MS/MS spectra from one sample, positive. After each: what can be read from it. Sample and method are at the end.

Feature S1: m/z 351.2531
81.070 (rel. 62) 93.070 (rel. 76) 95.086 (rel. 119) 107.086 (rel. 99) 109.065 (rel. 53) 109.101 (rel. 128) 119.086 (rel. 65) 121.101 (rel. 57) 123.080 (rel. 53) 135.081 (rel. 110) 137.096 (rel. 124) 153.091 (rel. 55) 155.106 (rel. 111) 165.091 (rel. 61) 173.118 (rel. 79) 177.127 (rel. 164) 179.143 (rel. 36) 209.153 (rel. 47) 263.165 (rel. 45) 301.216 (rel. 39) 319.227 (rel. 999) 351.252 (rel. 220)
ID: Fragments: 319.227 C20H31O3+, 177.127 C12H17O+, 137.096 C9H13O+, 109.101 C8H13+. Ion C21H35O4+, likely [M+H]+ of C21H34O4; structure open. Estimated probability 0.79. It comes off at 10.5 min.

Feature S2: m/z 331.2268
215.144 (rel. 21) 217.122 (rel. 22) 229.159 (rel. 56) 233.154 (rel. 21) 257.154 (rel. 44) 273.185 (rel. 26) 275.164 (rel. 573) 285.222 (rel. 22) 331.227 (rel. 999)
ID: Fragment formulas: 275.164 C17H23O3+, 229.159 C16H21O+. Composition C21H31O3+; not identified further. Estimated probability 1.00. It comes off at 10.5 min.

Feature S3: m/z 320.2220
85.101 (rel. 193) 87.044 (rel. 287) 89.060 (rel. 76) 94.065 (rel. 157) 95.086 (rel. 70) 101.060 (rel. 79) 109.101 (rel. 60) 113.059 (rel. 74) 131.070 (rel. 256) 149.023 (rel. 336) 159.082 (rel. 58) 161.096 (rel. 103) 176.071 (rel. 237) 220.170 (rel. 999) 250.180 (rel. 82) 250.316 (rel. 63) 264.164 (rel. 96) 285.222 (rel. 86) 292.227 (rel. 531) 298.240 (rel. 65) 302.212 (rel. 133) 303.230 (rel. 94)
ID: Not annotated. It comes off at 10.5 min.

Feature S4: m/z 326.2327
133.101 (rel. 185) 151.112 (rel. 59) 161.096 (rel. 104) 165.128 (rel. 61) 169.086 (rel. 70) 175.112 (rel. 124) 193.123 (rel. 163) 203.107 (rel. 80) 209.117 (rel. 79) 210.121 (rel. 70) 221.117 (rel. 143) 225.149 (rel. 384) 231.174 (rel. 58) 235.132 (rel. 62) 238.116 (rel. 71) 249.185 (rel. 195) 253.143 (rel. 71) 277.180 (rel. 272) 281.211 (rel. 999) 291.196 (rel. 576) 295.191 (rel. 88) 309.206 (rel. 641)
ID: Fragment formulas: 309.206 C18H29O4+, 291.196 C18H27O3+, 281.211 C17H29O3+. Ion C18H32NO4+, likely [M+NH4]+ of C18H28O4; structure open. Estimated probability 0.99. It comes off at 10.5 min.

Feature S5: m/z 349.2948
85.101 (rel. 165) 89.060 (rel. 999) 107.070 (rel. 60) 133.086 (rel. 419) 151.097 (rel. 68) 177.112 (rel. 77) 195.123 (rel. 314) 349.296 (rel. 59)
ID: Fragment formulas: 195.123 C8H19O5+, 151.097 C6H15O4+, 85.101 C6H13+. Ion C19H41O5+, likely [M+H]+ of C19H40O5; structure open. Likely class: Organooxygen compounds. Estimated probability 0.99. It comes off at 10.5 min.
Chance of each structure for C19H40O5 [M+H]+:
  2-[2-[2-(2-undecoxyethoxy)ethoxy]ethoxy]ethanol, CCCCCCCCCCCOCCOCCOCCOCCO 0.43
  2-[2-[2-[2-(3-methyldecoxy)ethoxy]ethoxy]ethoxy]ethanol, CCCCCCCC(C)CCOCCOCCOCCOCCO 0.06
  2-[2-[2-[2-(2-methyldecoxy)ethoxy]ethoxy]ethoxy]ethanol, CCCCCCCCC(C)COCCOCCOCCOCCO 0.05
  2-[2-[2-[2-(9-methyldecoxy)ethoxy]ethoxy]ethoxy]ethanol, CC(C)CCCCCCCCOCCOCCOCCOCCO 0.04
  2-[2-[2-[2-(4-methyldecoxy)ethoxy]ethoxy]ethoxy]ethanol, CCCCCCC(C)CCCOCCOCCOCCOCCO 0.03
  other 0.39

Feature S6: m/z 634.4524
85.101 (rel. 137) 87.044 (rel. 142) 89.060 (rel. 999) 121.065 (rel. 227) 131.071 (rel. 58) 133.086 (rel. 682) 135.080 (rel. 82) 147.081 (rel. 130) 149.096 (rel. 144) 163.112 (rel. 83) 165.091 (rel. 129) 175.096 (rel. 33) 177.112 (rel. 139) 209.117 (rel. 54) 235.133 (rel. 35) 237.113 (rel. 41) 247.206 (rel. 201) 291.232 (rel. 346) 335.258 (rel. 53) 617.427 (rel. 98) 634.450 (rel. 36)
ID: Peaks explained: 291.232 C19H31O2+, 247.206 C17H27O+, 149.096 C10H13O+, 133.086 C6H13O3+, 121.065 C8H9O+, 89.060 C4H9O2+. Nonoxynol-9, C33H60O10, [M+NH4]+, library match (level 2). SMILES CCCCCCCCCc1ccc(OCCOCCOCCOCCOCCOCCOCCOCCOCCO)cc1 No standard was run, so an isomer is possible. It comes off at 10.6 min.

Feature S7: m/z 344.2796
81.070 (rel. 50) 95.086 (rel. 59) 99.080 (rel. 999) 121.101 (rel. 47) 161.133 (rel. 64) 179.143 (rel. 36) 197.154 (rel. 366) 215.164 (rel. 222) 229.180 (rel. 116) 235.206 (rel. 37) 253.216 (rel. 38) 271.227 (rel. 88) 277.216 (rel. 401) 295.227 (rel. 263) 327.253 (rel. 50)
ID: Main product ions: 295.227 C18H31O3+, 277.216 C18H29O2+, 197.154 C12H21O2+, 99.080 C6H11O+. Composition C19H38NO4+; not identified further. Estimated probability 0.99. It comes off at 10.6 min.

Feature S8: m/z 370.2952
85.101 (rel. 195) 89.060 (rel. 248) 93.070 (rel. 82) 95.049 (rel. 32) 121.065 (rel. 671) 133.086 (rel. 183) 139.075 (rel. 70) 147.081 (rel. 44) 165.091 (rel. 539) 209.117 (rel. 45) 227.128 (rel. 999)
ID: Fragments: 227.128 C12H19O4+, 165.091 C10H13O2+, 121.065 C8H9O+, 85.101 C6H13+. Ion C21H40NO4+, likely [M+NH4]+ of C21H36O4; structure open. Likely class: Phenol ethers. Estimated probability 0.99. It comes off at 10.6 min.
Chance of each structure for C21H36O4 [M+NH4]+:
  CCCCCCC(C)(C)c1ccc(OCCOCCOCCO)cc1 0.29
  other 0.71

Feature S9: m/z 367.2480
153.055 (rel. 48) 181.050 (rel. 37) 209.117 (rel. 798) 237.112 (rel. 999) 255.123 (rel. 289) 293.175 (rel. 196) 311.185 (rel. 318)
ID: Assigned ions: 311.185 C17H27O5+, 237.112 C13H17O4+, 209.117 C12H17O3+. Best ion formula, uncertain: C21H35O5+. Estimated probability 0.87. It comes off at 10.6 min.

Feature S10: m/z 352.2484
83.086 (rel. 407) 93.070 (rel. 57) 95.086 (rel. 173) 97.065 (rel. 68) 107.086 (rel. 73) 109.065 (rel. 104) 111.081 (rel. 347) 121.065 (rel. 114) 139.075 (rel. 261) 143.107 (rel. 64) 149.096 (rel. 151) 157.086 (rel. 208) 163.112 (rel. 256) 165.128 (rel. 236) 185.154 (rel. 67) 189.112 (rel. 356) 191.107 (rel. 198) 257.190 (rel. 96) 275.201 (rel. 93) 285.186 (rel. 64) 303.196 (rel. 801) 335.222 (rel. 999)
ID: Main product ions: 335.222 C20H31O4+, 303.196 C19H27O3+, 189.112 C9H17O4+, 83.086 C6H11+. Ion C20H34NO4+, likely [M+NH4]+ of C20H30O4; structure open. Estimated probability 0.98. It comes off at 10.7 min.

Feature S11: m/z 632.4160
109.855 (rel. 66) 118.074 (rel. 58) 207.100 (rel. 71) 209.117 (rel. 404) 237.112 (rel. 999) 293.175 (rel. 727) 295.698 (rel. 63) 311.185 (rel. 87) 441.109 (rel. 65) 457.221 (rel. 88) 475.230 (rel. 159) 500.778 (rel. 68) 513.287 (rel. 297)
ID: No confident match or formula. It comes off at 10.7 min.

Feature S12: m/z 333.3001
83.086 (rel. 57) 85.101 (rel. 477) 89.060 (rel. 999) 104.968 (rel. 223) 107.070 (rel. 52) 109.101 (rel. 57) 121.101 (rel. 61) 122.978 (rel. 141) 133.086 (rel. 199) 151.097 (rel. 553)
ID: Fragments: 151.097 C6H15O4+, 121.101 C9H13+, 85.101 C6H13+, 83.086 C6H11+. Ion C19H41O4+, likely [M+H]+ of C19H40O4; structure open. Likely class: Organooxygen compounds. Estimated probability 0.96. It comes off at 10.8 min.
Chance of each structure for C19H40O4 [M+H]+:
  2-[2-(2-tridecoxyethoxy)ethoxy]ethanol, CCCCCCCCCCCCCOCCOCCOCCO 0.51
  other 0.49

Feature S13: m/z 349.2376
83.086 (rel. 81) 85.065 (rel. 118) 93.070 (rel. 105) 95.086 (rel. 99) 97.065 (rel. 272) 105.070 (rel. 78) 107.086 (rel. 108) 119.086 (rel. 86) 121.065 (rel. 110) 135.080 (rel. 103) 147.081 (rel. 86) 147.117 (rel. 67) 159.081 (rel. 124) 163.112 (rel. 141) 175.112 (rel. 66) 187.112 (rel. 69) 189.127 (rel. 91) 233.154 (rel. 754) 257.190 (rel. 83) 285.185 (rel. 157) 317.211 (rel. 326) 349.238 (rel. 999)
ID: Assigned ions: 317.211 C20H29O3+, 233.154 C15H21O2+, 97.065 C6H9O+. Composition C21H33O4+; not identified further. Estimated probability 1.00. It comes off at 10.9 min.

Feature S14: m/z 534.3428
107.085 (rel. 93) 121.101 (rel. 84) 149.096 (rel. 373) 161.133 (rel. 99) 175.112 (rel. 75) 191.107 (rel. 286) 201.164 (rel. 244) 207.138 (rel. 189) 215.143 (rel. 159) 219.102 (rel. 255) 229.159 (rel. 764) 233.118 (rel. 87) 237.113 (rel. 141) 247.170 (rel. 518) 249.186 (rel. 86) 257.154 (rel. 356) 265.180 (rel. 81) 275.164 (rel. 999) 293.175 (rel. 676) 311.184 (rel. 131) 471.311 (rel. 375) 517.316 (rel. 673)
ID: Assigned ions: 517.316 C30H45O7+, 293.175 C17H25O4+, 275.164 C17H23O3+, 229.159 C16H21O+. Ion C30H48NO7+, likely [M+NH4]+ of C30H44O7; structure open. Estimated probability 0.99. It comes off at 10.9 min.

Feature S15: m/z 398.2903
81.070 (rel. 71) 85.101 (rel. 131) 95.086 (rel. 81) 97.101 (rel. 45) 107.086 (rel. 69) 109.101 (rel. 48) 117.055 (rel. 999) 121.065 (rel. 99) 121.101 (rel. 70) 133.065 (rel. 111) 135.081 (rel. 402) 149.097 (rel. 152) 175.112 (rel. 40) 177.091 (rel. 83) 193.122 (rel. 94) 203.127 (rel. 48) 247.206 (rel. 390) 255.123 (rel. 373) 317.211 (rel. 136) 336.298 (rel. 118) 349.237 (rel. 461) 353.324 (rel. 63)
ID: Main product ions: 349.237 C21H33O4+, 135.081 C9H11O+, 117.055 C5H9O3+. Ion C22H40NO5+, likely [M+NH4]+ of C22H36O5; structure open. Estimated probability 0.95. It comes off at 10.9 min.

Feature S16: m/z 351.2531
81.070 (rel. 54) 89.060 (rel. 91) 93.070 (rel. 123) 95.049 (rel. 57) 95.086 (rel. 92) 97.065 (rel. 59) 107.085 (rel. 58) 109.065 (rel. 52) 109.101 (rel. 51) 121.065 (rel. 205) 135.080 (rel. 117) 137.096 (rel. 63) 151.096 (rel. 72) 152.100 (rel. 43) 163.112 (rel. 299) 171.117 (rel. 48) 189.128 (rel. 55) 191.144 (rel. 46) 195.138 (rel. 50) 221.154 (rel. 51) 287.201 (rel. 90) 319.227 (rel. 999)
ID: Assigned ions: 319.227 C20H31O3+, 163.112 C11H15O+, 121.065 C8H9O+, 93.070 C7H9+. Ion C21H35O4+, likely [M+H]+ of C21H34O4; structure open. Estimated probability 0.96. It comes off at 10.9 min.

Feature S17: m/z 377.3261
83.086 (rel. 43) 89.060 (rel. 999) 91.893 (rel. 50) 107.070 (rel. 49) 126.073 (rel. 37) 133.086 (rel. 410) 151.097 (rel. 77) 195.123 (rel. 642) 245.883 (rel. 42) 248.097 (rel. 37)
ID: Assigned ions: 195.123 C8H19O5+, 151.097 C6H15O4+. Ion C21H45O5+, likely [M+H]+ of C21H44O5; structure open. Likely class: Organooxygen compounds. Estimated probability 0.96. It comes off at 10.9 min.
Chance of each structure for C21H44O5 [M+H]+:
  2-[2-[2-(2-tridecoxyethoxy)ethoxy]ethoxy]ethanol, CCCCCCCCCCCCCOCCOCCOCCOCCO 0.46
  2-[2-[2-[2-(11-methyldodecoxy)ethoxy]ethoxy]ethoxy]ethanol, CC(C)CCCCCCCCCCOCCOCCOCCOCCO 0.03
  other 0.51

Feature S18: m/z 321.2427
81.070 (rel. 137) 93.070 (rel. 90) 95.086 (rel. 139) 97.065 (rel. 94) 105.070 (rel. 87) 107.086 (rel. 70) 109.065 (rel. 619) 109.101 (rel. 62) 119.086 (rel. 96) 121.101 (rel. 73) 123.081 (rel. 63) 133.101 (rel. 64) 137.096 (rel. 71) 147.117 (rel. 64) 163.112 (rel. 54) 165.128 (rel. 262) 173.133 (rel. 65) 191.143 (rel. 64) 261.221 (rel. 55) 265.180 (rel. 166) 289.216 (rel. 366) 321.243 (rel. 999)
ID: Assigned ions: 289.216 C19H29O2+, 265.180 C16H25O3+, 165.128 C11H17O+, 109.065 C7H9O+, 95.086 C7H11+, 81.070 C6H9+. Ion C20H33O3+, likely [M+H]+ of C20H32O3; structure open. Estimated probability 0.83. It comes off at 11.2 min.

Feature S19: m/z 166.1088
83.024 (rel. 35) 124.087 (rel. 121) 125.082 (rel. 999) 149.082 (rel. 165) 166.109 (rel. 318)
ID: Fragments: 149.082 C7H9N4+, 125.082 C5H9N4+, 124.087 C6H10N3+. Composition C7H12N5+; not identified further. Estimated probability 1.00. It comes off at 11.2 min.

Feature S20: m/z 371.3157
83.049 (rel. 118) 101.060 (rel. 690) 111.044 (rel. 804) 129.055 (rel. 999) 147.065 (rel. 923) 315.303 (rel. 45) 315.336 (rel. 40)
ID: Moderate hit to Di(2-ethylhexyl) adipate, CCCCC(CC)COC(=O)CCCCC(=O)OCC(CC)CCCC; C22H42O4 as [M+H]+. The formula is firmer than the structure. (Lipids and lipid-like molecules > Fatty Acyls). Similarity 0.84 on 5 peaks. It comes off at 11.8 min.

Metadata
Source given for the study: Ocean Environmental Samples
Acquired on: Q Exactive
Study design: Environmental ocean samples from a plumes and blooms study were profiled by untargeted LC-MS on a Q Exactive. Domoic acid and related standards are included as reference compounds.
This injection: method: Q Exactive LC-MS
Title: 220420 PlumesBlooms EnvMetabOrbi
